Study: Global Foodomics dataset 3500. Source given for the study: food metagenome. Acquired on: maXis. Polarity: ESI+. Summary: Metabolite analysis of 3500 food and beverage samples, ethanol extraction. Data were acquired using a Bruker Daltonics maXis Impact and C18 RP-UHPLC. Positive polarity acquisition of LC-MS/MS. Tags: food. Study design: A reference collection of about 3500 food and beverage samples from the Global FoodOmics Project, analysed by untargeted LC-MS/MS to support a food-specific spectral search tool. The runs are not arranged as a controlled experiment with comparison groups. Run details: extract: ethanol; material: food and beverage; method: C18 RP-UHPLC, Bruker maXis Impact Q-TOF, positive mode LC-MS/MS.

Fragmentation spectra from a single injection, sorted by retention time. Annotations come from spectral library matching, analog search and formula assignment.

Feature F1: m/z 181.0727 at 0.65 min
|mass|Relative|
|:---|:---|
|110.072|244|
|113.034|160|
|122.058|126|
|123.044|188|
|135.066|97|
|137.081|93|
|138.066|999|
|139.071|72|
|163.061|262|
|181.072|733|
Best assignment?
[M+H]+ of Theobromine (C7H8N4O2); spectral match. n1(C)c(=O)[nH]c(=O)c2c1ncn2C.
Peak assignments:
  181.072 C7H9N4O2+ (precursor)
  163.061 C7H7N4O+ loss of H2O
  138.066 C6H8N3O+ loss of HNCO
  135.066 C6H7N4+ loss of CH2O2
  122.058 C5H6N4+•
  113.034 C4H5N2O2+ loss of C3H4N2
  110.072 C5H8N3+ loss of C2HNO2

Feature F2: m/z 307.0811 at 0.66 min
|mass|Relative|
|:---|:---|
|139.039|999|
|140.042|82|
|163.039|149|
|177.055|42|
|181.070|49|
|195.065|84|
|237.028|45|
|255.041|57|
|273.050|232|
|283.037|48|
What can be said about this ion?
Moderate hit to Epigallocatechin, Oc1cc(O)c2c(c1)OC(c1cc(O)c(O)c(O)c1)C(O)C2; C15H14O7 as [M+H]+. The formula is firmer than the structure.
Peak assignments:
  195.065 C10H11O4+ loss of C5H4O3
  177.055 C10H9O3+ loss of C5H6O4
  163.039 C9H7O3+ loss of C6H8O4
  139.039 C7H7O3+ loss of C8H8O4

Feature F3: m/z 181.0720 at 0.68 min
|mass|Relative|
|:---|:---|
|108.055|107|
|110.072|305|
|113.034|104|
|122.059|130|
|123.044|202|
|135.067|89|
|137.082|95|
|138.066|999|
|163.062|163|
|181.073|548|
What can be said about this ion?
C7H8N4O2, seen as [M+H]+. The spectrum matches Theobromine, Cn1cnc2c1c(=O)[nH]c(=O)n2C (MSI level 2).
Peak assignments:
  181.073 C7H9N4O2+ (precursor)
  163.062 C7H7N4O+ loss of H2O
  138.066 C6H8N3O+ loss of HNCO
  137.082 C6H9N4+ loss of CO2
  135.067 C6H7N4+ loss of CH2O2
  122.059 C5H6N4+•
  113.034 C4H5N2O2+ loss of C3H4N2
  110.072 C5H8N3+ loss of C2HNO2
  108.055 C5H6N3+ loss of C2H3NO2

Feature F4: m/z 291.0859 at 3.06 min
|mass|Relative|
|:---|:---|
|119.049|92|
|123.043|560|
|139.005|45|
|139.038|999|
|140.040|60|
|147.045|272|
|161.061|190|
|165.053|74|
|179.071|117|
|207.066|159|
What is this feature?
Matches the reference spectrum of epicatechin. Formula C15H14O6, ion [M+H]+, structure Oc1cc(O)c2c(c1)OC(c1ccc(O)c(O)c1)C(O)C2. Ambiguous: 3`,4,4`,5,7-Pentahydroxyflavan (Oc1cc(O)c2c(c1)OC(c1ccc(O)c(O)c1)CC2O) fits too.
Peak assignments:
  207.066 C11H11O4+ loss of C4H4O2
  179.071 C10H11O3+ loss of C5H4O3
  147.045 C9H7O2+ loss of C6H8O4
  139.038 C7H7O3+ loss of C8H8O3
  119.049 C8H7O+ loss of C7H8O5

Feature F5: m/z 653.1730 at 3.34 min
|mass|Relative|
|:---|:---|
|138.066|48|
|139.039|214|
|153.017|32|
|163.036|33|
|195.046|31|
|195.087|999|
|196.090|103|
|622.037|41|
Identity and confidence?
Not annotated.

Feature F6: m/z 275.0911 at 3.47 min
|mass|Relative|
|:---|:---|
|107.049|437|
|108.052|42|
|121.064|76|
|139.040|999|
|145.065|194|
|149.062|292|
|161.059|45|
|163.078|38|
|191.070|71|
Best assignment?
Putatively Afzelechin (C15H14O5, [M+H]+): Oc1ccc(C2Oc3cc(O)cc(O)c3CC2O)cc1.
Peak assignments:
  191.070 C11H11O3+ loss of C4H4O2
  161.059 C10H9O2+ loss of C5H6O3
  145.065 C10H9O+ loss of C5H6O4
  139.040 C7H7O3+ loss of C8H8O2
  107.049 C7H7O+ hydroxybenzyl

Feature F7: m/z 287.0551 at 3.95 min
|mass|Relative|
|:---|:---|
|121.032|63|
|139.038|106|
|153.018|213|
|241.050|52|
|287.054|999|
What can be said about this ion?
Ion formula C15H11O6+; adduct and structure open.
Peak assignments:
  287.054 C15H11O6+ (precursor)
  241.050 C14H9O4+ loss of CH2O2
  153.018 C7H5O4+ loss of C8H6O2

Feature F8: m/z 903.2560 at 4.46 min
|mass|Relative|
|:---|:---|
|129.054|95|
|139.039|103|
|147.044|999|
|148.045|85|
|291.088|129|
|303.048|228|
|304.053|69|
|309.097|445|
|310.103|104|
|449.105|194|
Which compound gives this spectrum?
Ion formula C42H47O22+; adduct and structure open.
Peak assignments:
  309.097 C15H17O7+
  147.044 C9H7O2+
  139.039 C7H7O3+
  129.054 C6H9O3+

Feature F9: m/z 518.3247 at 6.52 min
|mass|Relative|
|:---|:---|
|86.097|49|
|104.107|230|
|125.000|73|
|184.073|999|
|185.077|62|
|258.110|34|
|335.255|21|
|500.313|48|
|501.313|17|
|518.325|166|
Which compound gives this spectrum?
lysophosphatidylcholine; LPC 18:3; C26H48NO7P; [M+H]+.
Peak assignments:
  518.325 C26H49NO7P+ (precursor)
  500.313 C26H47NO6P+ loss of H2O
  184.073 C5H15NO4P+
  125.000 C2H6O4P+
  104.107 C5H14NO+
  86.097 C5H12N+

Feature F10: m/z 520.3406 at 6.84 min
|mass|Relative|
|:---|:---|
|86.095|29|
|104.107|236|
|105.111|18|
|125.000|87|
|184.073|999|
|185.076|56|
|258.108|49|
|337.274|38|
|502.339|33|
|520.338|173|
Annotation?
LPC 18:2, C26H50NO7P, [M+H]+; lysophosphatidylcholine by its class-specific fragments.
Peak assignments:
  520.338 C26H51NO7P+ (precursor)
  184.073 C5H15NO4P+
  125.000 C2H6O4P+
  104.107 C5H14NO+
